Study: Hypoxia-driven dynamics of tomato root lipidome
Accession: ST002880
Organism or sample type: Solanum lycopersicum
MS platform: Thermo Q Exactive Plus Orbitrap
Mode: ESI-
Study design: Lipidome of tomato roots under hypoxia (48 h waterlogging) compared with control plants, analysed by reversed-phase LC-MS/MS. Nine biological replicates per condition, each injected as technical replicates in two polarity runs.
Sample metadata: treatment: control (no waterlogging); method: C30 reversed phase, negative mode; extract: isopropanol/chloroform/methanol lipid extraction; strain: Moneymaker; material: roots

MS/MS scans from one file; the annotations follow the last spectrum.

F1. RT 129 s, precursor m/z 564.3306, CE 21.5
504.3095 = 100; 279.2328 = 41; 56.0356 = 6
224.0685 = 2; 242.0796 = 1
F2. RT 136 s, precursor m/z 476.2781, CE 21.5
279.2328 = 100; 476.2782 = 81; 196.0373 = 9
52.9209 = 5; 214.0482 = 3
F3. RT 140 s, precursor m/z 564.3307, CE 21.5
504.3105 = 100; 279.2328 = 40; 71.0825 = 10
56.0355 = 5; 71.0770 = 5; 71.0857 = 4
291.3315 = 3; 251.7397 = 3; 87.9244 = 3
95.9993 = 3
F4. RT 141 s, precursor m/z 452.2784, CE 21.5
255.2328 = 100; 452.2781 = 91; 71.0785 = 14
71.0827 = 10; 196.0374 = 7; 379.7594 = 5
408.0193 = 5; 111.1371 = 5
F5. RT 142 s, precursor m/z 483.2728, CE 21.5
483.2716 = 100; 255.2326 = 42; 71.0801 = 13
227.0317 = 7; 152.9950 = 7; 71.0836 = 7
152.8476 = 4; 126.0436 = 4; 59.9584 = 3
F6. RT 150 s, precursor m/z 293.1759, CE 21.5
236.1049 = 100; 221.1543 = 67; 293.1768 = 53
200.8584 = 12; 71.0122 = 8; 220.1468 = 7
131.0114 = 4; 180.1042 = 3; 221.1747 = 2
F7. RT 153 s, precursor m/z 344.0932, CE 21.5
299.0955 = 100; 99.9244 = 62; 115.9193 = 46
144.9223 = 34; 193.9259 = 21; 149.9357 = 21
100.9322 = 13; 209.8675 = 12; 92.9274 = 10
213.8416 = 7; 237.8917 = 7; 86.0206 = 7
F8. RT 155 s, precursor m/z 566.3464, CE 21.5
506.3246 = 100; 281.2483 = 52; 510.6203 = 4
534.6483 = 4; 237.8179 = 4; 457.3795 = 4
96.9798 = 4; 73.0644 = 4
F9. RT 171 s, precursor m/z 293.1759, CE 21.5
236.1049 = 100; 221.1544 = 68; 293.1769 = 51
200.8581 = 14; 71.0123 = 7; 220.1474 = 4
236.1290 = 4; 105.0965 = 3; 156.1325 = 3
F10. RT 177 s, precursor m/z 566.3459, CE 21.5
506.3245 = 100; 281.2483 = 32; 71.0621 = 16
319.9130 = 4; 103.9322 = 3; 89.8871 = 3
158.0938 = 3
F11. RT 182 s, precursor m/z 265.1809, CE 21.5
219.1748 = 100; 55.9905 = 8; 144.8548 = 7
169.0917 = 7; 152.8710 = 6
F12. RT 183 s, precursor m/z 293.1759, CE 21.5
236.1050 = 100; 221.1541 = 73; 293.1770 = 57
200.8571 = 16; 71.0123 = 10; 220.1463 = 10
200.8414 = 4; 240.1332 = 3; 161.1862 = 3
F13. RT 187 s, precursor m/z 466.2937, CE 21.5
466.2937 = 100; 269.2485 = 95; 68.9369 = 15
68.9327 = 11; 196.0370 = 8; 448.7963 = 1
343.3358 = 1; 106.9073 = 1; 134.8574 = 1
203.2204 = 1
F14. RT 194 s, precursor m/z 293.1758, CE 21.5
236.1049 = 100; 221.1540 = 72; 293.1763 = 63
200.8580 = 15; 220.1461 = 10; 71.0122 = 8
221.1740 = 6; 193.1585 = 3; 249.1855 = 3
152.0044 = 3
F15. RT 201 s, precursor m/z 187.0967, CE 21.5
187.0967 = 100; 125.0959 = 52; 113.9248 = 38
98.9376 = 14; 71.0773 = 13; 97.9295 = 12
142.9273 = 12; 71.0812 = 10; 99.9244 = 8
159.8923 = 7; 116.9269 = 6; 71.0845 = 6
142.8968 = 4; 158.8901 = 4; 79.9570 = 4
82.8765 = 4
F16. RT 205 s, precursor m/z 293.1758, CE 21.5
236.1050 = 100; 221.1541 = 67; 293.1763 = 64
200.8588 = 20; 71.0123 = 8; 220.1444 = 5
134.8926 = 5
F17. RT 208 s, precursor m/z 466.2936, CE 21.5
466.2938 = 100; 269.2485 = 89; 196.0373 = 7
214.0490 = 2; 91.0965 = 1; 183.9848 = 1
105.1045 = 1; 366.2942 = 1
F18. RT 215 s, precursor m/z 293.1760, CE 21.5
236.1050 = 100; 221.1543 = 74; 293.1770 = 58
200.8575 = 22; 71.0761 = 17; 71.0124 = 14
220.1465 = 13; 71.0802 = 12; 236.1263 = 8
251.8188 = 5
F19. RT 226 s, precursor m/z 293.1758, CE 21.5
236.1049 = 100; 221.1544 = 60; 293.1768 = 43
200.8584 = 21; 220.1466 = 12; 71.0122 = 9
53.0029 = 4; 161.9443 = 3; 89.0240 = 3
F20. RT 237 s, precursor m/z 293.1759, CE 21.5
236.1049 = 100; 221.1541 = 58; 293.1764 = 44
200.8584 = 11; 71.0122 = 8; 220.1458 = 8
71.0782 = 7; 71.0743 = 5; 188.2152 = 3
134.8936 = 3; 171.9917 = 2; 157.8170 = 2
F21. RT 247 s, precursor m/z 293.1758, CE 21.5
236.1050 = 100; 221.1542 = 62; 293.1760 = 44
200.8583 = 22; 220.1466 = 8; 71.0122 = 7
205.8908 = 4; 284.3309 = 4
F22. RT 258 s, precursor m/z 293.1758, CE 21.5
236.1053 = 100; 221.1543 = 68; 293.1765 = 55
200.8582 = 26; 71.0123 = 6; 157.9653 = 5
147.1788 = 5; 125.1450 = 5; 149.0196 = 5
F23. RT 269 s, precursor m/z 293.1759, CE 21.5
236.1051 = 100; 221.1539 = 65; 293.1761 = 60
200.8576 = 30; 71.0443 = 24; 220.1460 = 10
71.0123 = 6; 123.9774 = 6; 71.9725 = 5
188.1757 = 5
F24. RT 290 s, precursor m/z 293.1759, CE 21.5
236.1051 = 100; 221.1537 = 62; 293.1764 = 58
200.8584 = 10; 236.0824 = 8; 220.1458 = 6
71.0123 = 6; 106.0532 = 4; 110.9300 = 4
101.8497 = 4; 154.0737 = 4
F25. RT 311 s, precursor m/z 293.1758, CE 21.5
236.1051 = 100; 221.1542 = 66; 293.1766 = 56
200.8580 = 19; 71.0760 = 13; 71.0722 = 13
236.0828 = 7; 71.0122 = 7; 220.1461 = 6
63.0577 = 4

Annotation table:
F1 (564.3306): Fragments are those of a lysophosphatidylcholine. Mass fits LPC 18:2, C26H50NO7P, as [M+HCOO]-.
Peaks:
- 504.3095 = C25H47NO7P-
- 279.2328 = C18H31O2-
F2 (476.2781): C23H43NO7P-; most likely C23H44NO7P as [M-H]-. No structure assigned. Likely class: Glycerophospholipids. (p = 1.00).
Peaks:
- 476.2782 = precursor
- 279.2328 = C18H31O2-
- 196.0373 = C5H11NO5P-
F3 (564.3307): lysophosphatidylcholine; LPC 18:2; C26H50NO7P; [M+HCOO]-.
Peaks:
- 504.3105 = C25H47NO7P-
- 279.2328 = C18H31O2-
- 71.0857 = C5H11-
F4 (452.2784): Lipid: LPE 16:0 (C21H44NO7P, [M-H]-).
Peaks:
- 452.2781 = precursor
- 255.2328 = C16H31O2-
- 196.0374 = C5H11NO5P-
F5 (483.2728): Level 3: LPG 16:0 | C22H45O9P | [M-H]-.
Peaks:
- 483.2716 = precursor
- 255.2326 = C16H31O2-
- 227.0317 = C6H12O7P-
- 152.9950 = C3H6O5P-
F6 (293.1759): C17H25O4-; most likely C17H26O4 as [M-H]-. No structure assigned.
Ranked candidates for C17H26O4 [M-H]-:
- CC(C)(C)C1=CC(O)(CCC(=O)O)C=C(C(C)(C)C)C1=O: 37%
- CCOC(=O)C1=CC(O)(C(C)(C)C)C(=O)C(C(C)(C)C)=C1: 4%
- (3,5-ditert-butyl-4-hydroxyphenyl) 3-hydroxypropanoate, CC(C)(C)c1cc(OC(=O)CCO)cc(C(C)(C)C)c1O: 4%
- none of these: 55%
Peaks:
- 293.1768 = precursor
- 236.1049 = C13H16O4-•
- 221.1543 = C14H21O2-
F7 (344.0932): No annotation.
F8 (566.3464): Fragments are those of a lysophosphatidylcholine. Mass fits LPC 18:1, C26H52NO7P, as [M+HCOO]-.
Peaks:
- 506.3246 = C25H49NO7P-
- 281.2483 = C18H33O2-
F9 (293.1759): Ion formula C17H25O4-; adduct and structure open. (p = 1.00).
Peaks:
- 293.1769 = precursor
- 236.1049 = C13H16O4-•
- 221.1544 = C14H21O2-
F10 (566.3459): LPC 18:1, C26H52NO7P, [M+HCOO]-; lysophosphatidylcholine by its class-specific fragments.
Peaks:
- 506.3245 = C25H49NO7P-
- 281.2483 = C18H33O2-
F11 (265.1809): Ion formula C16H25O3-; adduct and structure open. (p = 0.98).
Peaks:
- 219.1748 = C15H23O-
F12 (293.1759): Ion formula C17H25O4-; adduct and structure open. (p = 1.00).
Peaks:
- 293.1770 = precursor
- 236.1050 = C13H16O4-•
- 221.1541 = C14H21O2-
F13 (466.2937): [M-H]- of LPE 17:0, C22H46NO7P (rule-based lipid annotation).
Peaks:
- 466.2937 = precursor
- 269.2485 = C17H33O2-
- 196.0370 = C5H11NO5P-
F14 (293.1758): Ion formula C17H25O4-; adduct and structure open.
Peaks:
- 293.1763 = precursor
- 236.1049 = C13H16O4-•
- 221.1540 = C14H21O2-
- 220.1461 = C14H20O2-•
F15 (187.0967): No confident match or formula.
F16 (293.1758): C17H25O4-; most likely C17H26O4 as [M-H]-. No structure assigned. (p = 0.98).
Ranked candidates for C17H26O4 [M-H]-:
- CC(C)(C)C1=CC(O)(CCC(=O)O)C=C(C(C)(C)C)C1=O: 37%
- CCOC(=O)C1=CC(O)(C(C)(C)C)C(=O)C(C(C)(C)C)=C1: 4%
- (3,5-ditert-butyl-4-hydroxyphenyl) 3-hydroxypropanoate, CC(C)(C)c1cc(OC(=O)CCO)cc(C(C)(C)C)c1O: 4%
- none of these: 55%
Peaks:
- 293.1763 = precursor
- 236.1050 = C13H16O4-•
- 221.1541 = C14H21O2-
F17 (466.2936): Lipid: LPE 17:0 (C22H46NO7P, [M-H]-).
Peaks:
- 466.2938 = precursor
- 269.2485 = C17H33O2-
- 196.0373 = C5H11NO5P-
F18 (293.1760): C17H25O4-; most likely C17H26O4 as [M-H]-. No structure assigned.
Ranked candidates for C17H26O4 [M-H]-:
- CC(C)(C)C1=CC(O)(CCC(=O)O)C=C(C(C)(C)C)C1=O: 36%
- CCOC(=O)C1=CC(O)(C(C)(C)C)C(=O)C(C(C)(C)C)=C1: 4%
- (3,5-ditert-butyl-4-hydroxyphenyl) 3-hydroxypropanoate, CC(C)(C)c1cc(OC(=O)CCO)cc(C(C)(C)C)c1O: 4%
- none of these: 56%
Peaks:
- 293.1770 = precursor
- 236.1050 = C13H16O4-•
- 221.1543 = C14H21O2-
- 220.1465 = C14H20O2-•
F19 (293.1758): Ion formula C17H25O4-; adduct and structure open. (p = 1.00).
Peaks:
- 293.1768 = precursor
- 236.1049 = C13H16O4-•
- 221.1544 = C14H21O2-
- 220.1466 = C14H20O2-•
F20 (293.1759): C17H25O4-; most likely C17H26O4 as [M-H]-. No structure assigned.
Ranked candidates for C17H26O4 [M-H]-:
- CC(C)(C)C1=CC(O)(CCC(=O)O)C=C(C(C)(C)C)C1=O: 36%
- CCOC(=O)C1=CC(O)(C(C)(C)C)C(=O)C(C(C)(C)C)=C1: 4%
- (3,5-ditert-butyl-4-hydroxyphenyl) 3-hydroxypropanoate, CC(C)(C)c1cc(OC(=O)CCO)cc(C(C)(C)C)c1O: 4%
- none of these: 56%
Peaks:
- 293.1764 = precursor
- 236.1049 = C13H16O4-•
- 221.1541 = C14H21O2-
F21 (293.1758): C17H25O4-; most likely C17H26O4 as [M-H]-. No structure assigned. (p = 0.98).
Ranked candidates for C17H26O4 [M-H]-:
- CC(C)(C)C1=CC(O)(CCC(=O)O)C=C(C(C)(C)C)C1=O: 36%
- CCOC(=O)C1=CC(O)(C(C)(C)C)C(=O)C(C(C)(C)C)=C1: 4%
- (3,5-ditert-butyl-4-hydroxyphenyl) 3-hydroxypropanoate, CC(C)(C)c1cc(OC(=O)CCO)cc(C(C)(C)C)c1O: 4%
- none of these: 56%
Peaks:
- 293.1760 = precursor
- 236.1050 = C13H16O4-•
- 221.1542 = C14H21O2-
F22 (293.1758): C17H25O4-; most likely C17H26O4 as [M-H]-. No structure assigned. (p = 0.96).
Ranked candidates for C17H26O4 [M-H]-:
- CC(C)(C)C1=CC(O)(CCC(=O)O)C=C(C(C)(C)C)C1=O: 36%
- CCOC(=O)C1=CC(O)(C(C)(C)C)C(=O)C(C(C)(C)C)=C1: 4%
- (3,5-ditert-butyl-4-hydroxyphenyl) 3-hydroxypropanoate, CC(C)(C)c1cc(OC(=O)CCO)cc(C(C)(C)C)c1O: 4%
- none of these: 56%
Peaks:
- 293.1765 = precursor
- 236.1053 = C13H16O4-•
- 221.1543 = C14H21O2-
F23 (293.1759): C17H25O4-; most likely C17H26O4 as [M-H]-. No structure assigned. (p = 0.96).
Ranked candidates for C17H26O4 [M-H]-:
- CC(C)(C)C1=CC(O)(CCC(=O)O)C=C(C(C)(C)C)C1=O: 36%
- CCOC(=O)C1=CC(O)(C(C)(C)C)C(=O)C(C(C)(C)C)=C1: 4%
- (3,5-ditert-butyl-4-hydroxyphenyl) 3-hydroxypropanoate, CC(C)(C)c1cc(OC(=O)CCO)cc(C(C)(C)C)c1O: 4%
- none of these: 56%
Peaks:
- 293.1761 = precursor
- 236.1051 = C13H16O4-•
- 221.1539 = C14H21O2-
F24 (293.1759): C17H25O4-; most likely C17H26O4 as [M-H]-. No structure assigned. (p = 0.98).
Ranked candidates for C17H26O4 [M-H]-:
- CC(C)(C)C1=CC(O)(CCC(=O)O)C=C(C(C)(C)C)C1=O: 36%
- CCOC(=O)C1=CC(O)(C(C)(C)C)C(=O)C(C(C)(C)C)=C1: 4%
- (3,5-ditert-butyl-4-hydroxyphenyl) 3-hydroxypropanoate, CC(C)(C)c1cc(OC(=O)CCO)cc(C(C)(C)C)c1O: 4%
- none of these: 56%
Peaks:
- 293.1764 = precursor
- 236.1051 = C13H16O4-•
- 221.1537 = C14H21O2-
F25 (293.1758): C17H25O4-; most likely C17H26O4 as [M-H]-. No structure assigned. (p = 0.96).
Ranked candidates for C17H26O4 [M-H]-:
- CC(C)(C)C1=CC(O)(CCC(=O)O)C=C(C(C)(C)C)C1=O: 36%
- CCOC(=O)C1=CC(O)(C(C)(C)C)C(=O)C(C(C)(C)C)=C1: 4%
- (3,5-ditert-butyl-4-hydroxyphenyl) 3-hydroxypropanoate, CC(C)(C)c1cc(OC(=O)CCO)cc(C(C)(C)C)c1O: 4%
- none of these: 56%
Peaks:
- 293.1766 = precursor
- 236.1051 = C13H16O4-•
- 221.1542 = C14H21O2-
